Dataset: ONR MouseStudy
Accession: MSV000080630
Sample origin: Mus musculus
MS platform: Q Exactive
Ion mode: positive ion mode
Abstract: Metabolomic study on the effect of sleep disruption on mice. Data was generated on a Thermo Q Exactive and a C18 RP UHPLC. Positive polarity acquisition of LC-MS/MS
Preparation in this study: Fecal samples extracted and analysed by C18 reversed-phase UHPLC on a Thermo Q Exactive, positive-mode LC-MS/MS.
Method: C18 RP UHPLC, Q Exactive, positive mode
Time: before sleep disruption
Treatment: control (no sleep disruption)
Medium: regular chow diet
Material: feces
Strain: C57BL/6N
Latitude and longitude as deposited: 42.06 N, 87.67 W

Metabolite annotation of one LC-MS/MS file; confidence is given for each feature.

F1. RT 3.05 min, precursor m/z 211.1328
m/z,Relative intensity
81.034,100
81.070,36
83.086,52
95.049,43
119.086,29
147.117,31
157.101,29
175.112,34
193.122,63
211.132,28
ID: Composition C12H19O3+; not identified further.
Peak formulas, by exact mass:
- 211.132: C12H19O3+ precursor
- 193.122: C12H17O2+ (loss of H2O)
- 175.112: C12H15O+ (loss of 2 H2O)
- 157.101: C12H13+ (loss of 3 H2O)
- 147.117: C11H15+ (loss of CH2O2 + H2O)
- 119.086: C9H11+ (loss of C3H8O3)
- 95.049: C6H7O+
- 83.086: C6H11+
- 81.070: C6H9+
- 81.034: C5H5O+

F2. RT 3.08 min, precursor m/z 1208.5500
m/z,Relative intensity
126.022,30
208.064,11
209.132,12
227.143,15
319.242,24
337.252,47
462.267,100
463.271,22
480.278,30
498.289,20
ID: Unassigned.

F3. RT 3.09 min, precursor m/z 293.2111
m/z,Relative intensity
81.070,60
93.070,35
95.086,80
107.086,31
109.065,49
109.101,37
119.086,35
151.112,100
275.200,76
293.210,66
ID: Composition C18H29O3+; not identified further. Class: Fatty Acyls.
Peak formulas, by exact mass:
- 293.210: C18H29O3+ precursor
- 275.200: C18H27O2+ (loss of H2O)
- 151.112: C10H15O+
- 119.086: C9H11+
- 109.101: C8H13+
- 109.065: C7H9O+
- 107.086: C8H11+
- 95.086: C7H11+
- 93.070: C7H9+
- 81.070: C6H9+

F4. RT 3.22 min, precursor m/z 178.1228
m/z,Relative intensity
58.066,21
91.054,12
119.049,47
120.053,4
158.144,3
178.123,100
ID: Composition C11H16NO+; not identified further. Class: Benzene and substituted derivatives.
Chance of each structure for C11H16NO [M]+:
- (3-formylphenyl)methyl-trimethylazanium, C[N+](C)(C)Cc1cccc(C=O)c1 0.34
- (2-formylphenyl)methyl-trimethylazanium, C[N+](C)(C)Cc1ccccc1C=O 0.27
- trimethyl(phenacyl)azanium, C[N+](C)(C)CC(=O)c1ccccc1 0.16
- (4-formylphenyl)methyl-trimethylazanium, C[N+](C)(C)Cc1ccc(C=O)cc1 0.04
- something else 0.19
Peak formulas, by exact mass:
- 178.123: C11H16NO+ precursor
- 119.049: C8H7O+ (loss of C3H9N)
- 91.054: C7H7+ (loss of C4H9NO)
- 58.066: C3H8N+

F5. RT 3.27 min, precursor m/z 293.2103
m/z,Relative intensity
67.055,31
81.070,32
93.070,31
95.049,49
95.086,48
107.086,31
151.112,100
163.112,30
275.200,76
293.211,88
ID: Composition C18H29O3+; not identified further.
Peak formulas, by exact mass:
- 293.211: C18H29O3+ precursor
- 275.200: C18H27O2+ (loss of H2O)
- 163.112: C11H15O+
- 151.112: C10H15O+
- 107.086: C8H11+
- 95.086: C7H11+
- 95.049: C6H7O+
- 93.070: C7H9+
- 81.070: C6H9+
- 67.055: C5H7+

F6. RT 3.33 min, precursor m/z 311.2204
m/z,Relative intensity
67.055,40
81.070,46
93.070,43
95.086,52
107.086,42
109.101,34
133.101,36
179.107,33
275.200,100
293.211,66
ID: The ion is best explained as C18H31O4+.
Peak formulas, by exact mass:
- 293.211: C18H29O3+ (loss of H2O)
- 275.200: C18H27O2+ (loss of 2 H2O)
- 179.107: C11H15O2+
- 109.101: C8H13+
- 107.086: C8H11+
- 95.086: C7H11+
- 93.070: C7H9+
- 81.070: C6H9+
- 67.055: C5H7+

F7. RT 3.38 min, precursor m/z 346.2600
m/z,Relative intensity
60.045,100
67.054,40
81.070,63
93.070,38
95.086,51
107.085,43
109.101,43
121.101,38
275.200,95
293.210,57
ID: Composition C18H36NO5+; not identified further.
Peak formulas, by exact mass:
- 293.210: C18H29O3+ (loss of 2 H2O + NH3)
- 275.200: C18H27O2+ (loss of H9NO3)
- 109.101: C8H13+
- 107.085: C8H11+
- 95.086: C7H11+
- 93.070: C7H9+
- 81.070: C6H9+
- 67.054: C5H7+

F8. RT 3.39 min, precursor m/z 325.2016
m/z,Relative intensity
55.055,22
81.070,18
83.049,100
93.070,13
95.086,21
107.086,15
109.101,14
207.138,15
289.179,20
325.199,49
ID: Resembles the [M+H-H2O]+ spectrum of FA 18:2;O3 (m/z 311.2217); the precursor differs by +O -H2. Ion formula C18H29O5+. Treat the relationship as a lead only.
Peak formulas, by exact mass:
- 325.199: C18H29O5+ precursor
- 289.179: C18H25O3+ (loss of 2 H2O)
- 109.101: C8H13+
- 107.086: C8H11+
- 95.086: C7H11+
- 93.070: C7H9+
- 83.049: C5H7O+
- 81.070: C6H9+
- 55.055: C4H7+

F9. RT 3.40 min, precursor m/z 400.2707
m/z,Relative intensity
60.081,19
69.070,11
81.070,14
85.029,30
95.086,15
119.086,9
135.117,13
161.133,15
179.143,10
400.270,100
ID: Lipid: CAR 14:2;O2 (C21H37NO6, [M+H]+).
Peak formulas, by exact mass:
- 400.270: C21H38NO6+ precursor
- 179.143: C12H19O+
- 161.133: C12H17+
- 135.117: C10H15+
- 119.086: C9H11+
- 95.086: C7H11+
- 85.029: C4H5O2+
- 81.070: C6H9+
- 69.070: C5H9+
- 60.081: C3H10N+

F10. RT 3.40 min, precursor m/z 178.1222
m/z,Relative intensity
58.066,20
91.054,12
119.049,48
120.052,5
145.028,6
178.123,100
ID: Composition C11H16NO+; not identified further.
Chance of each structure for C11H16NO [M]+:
- (3-formylphenyl)methyl-trimethylazanium, C[N+](C)(C)Cc1cccc(C=O)c1 0.34
- (2-formylphenyl)methyl-trimethylazanium, C[N+](C)(C)Cc1ccccc1C=O 0.27
- trimethyl(phenacyl)azanium, C[N+](C)(C)CC(=O)c1ccccc1 0.16
- (4-formylphenyl)methyl-trimethylazanium, C[N+](C)(C)Cc1ccc(C=O)cc1 0.04
- something else 0.19
Peak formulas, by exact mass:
- 178.123: C11H16NO+ precursor
- 119.049: C8H7O+ (loss of C3H9N)
- 91.054: C7H7+ (loss of C4H9NO)
- 58.066: C3H8N+

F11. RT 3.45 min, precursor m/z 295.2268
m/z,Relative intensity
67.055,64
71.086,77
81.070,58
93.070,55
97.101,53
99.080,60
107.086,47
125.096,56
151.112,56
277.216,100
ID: FA 18:3;O, C18H30O3, [M+H]+ (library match).
Peak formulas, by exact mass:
- 277.216: C18H29O2+ (loss of H2O)
- 151.112: C10H15O+
- 125.096: C8H13O+
- 107.086: C8H11+
- 99.080: C6H11O+
- 97.101: C7H13+
- 93.070: C7H9+
- 81.070: C6H9+
- 71.086: C5H11+
- 67.055: C5H7+

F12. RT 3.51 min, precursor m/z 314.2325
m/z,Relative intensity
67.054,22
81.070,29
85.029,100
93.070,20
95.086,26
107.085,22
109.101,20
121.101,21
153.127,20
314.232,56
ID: Level 3: CAR 10:1 | C17H31NO4 | [M+H]+.
Peak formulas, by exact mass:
- 314.232: C17H32NO4+ precursor
- 153.127: C10H17O+
- 109.101: C8H13+
- 107.085: C8H11+
- 95.086: C7H11+
- 93.070: C7H9+
- 85.029: C4H5O2+
- 81.070: C6H9+
- 67.054: C5H7+

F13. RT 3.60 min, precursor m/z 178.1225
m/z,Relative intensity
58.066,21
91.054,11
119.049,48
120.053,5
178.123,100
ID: Composition C11H16NO+; not identified further. Class: Benzene and substituted derivatives.
Chance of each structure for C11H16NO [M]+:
- (3-formylphenyl)methyl-trimethylazanium, C[N+](C)(C)Cc1cccc(C=O)c1 0.34
- (2-formylphenyl)methyl-trimethylazanium, C[N+](C)(C)Cc1ccccc1C=O 0.27
- trimethyl(phenacyl)azanium, C[N+](C)(C)CC(=O)c1ccccc1 0.16
- (4-formylphenyl)methyl-trimethylazanium, C[N+](C)(C)Cc1ccc(C=O)cc1 0.04
- something else 0.19
Peak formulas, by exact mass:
- 178.123: C11H16NO+ precursor
- 119.049: C8H7O+ (loss of C3H9N)
- 91.054: C7H7+ (loss of C4H9NO)
- 58.066: C3H8N+

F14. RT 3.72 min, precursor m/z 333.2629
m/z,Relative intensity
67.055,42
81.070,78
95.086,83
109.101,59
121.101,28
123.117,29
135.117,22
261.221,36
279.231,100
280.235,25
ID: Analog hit: 13,14-dihydro Prostaglandin F1-alpha | CCCCCC(O)CCC1C(O)CC(O)C1CCCCCCC(=O)O | [M+H]+ | delta -26.0157 | -C2H2. Likely C18H36O5, observed as [M+H]+. Reads as C2H2 fewer. The scaffold is a hypothesis.
Peak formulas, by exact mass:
- 279.231: C18H31O2+ (loss of 3 H2O)
- 261.221: C18H29O+ (loss of H8O4)
- 135.117: C10H15+
- 123.117: C9H15+
- 109.101: C8H13+
- 95.086: C7H11+
- 81.070: C6H9+
- 67.055: C5H7+

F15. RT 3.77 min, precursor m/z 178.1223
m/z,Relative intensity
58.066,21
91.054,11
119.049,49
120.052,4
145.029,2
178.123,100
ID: Composition C11H16NO+; not identified further.
Chance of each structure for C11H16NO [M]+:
- (3-formylphenyl)methyl-trimethylazanium, C[N+](C)(C)Cc1cccc(C=O)c1 0.34
- (2-formylphenyl)methyl-trimethylazanium, C[N+](C)(C)Cc1ccccc1C=O 0.27
- trimethyl(phenacyl)azanium, C[N+](C)(C)CC(=O)c1ccccc1 0.16
- (4-formylphenyl)methyl-trimethylazanium, C[N+](C)(C)Cc1ccc(C=O)cc1 0.04
- something else 0.19
Peak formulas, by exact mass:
- 178.123: C11H16NO+ precursor
- 119.049: C8H7O+ (loss of C3H9N)
- 91.054: C7H7+ (loss of C4H9NO)
- 58.066: C3H8N+

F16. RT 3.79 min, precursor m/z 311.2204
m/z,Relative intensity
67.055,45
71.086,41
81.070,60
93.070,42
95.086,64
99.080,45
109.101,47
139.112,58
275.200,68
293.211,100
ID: Composition C18H31O4+; not identified further.
Peak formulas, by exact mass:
- 293.211: C18H29O3+ (loss of H2O)
- 275.200: C18H27O2+ (loss of 2 H2O)
- 139.112: C9H15O+
- 109.101: C8H13+
- 99.080: C6H11O+
- 95.086: C7H11+
- 93.070: C7H9+
- 81.070: C6H9+
- 71.086: C5H11+
- 67.055: C5H7+

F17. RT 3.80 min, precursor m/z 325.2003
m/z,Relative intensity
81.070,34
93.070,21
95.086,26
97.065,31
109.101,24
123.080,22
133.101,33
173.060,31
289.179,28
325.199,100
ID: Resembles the [M+H-2H2O]+ spectrum of FA 18:2;O3 (m/z 293.2111); the precursor differs by +O2. That gives C18H29O5+. Treat the relationship as a lead only.
Peak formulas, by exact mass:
- 325.199: C18H29O5+ precursor
- 289.179: C18H25O3+ (loss of 2 H2O)
- 123.080: C8H11O+
- 109.101: C8H13+
- 97.065: C6H9O+
- 95.086: C7H11+
- 93.070: C7H9+
- 81.070: C6H9+

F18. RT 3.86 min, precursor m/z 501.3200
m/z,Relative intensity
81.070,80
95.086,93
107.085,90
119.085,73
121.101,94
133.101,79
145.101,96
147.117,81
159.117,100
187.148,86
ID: Composition C30H45O6+; not identified further.
Peak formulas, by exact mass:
- 187.148: C14H19+
- 159.117: C12H15+
- 147.117: C11H15+
- 145.101: C11H13+
- 119.085: C9H11+
- 107.085: C8H11+
- 95.086: C7H11+
- 81.070: C6H9+

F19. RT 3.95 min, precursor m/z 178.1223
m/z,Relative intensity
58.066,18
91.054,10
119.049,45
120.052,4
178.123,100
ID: Composition C11H16NO+; not identified further. Class: Benzene and substituted derivatives.
Chance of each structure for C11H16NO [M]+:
- (3-formylphenyl)methyl-trimethylazanium, C[N+](C)(C)Cc1cccc(C=O)c1 0.34
- (2-formylphenyl)methyl-trimethylazanium, C[N+](C)(C)Cc1ccccc1C=O 0.27
- trimethyl(phenacyl)azanium, C[N+](C)(C)CC(=O)c1ccccc1 0.16
- (4-formylphenyl)methyl-trimethylazanium, C[N+](C)(C)Cc1ccc(C=O)cc1 0.04
- something else 0.19
Peak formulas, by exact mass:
- 178.123: C11H16NO+ precursor
- 119.049: C8H7O+ (loss of C3H9N)
- 91.054: C7H7+ (loss of C4H9NO)
- 58.066: C3H8N+

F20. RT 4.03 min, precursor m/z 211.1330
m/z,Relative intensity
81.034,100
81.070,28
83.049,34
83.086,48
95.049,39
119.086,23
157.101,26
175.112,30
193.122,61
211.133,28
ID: Composition C12H19O3+; not identified further.
Peak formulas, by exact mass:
- 211.133: C12H19O3+ precursor
- 193.122: C12H17O2+ (loss of H2O)
- 175.112: C12H15O+ (loss of 2 H2O)
- 157.101: C12H13+ (loss of 3 H2O)
- 119.086: C9H11+ (loss of C3H8O3)
- 95.049: C6H7O+
- 83.086: C6H11+
- 83.049: C5H7O+
- 81.070: C6H9+
- 81.034: C5H5O+
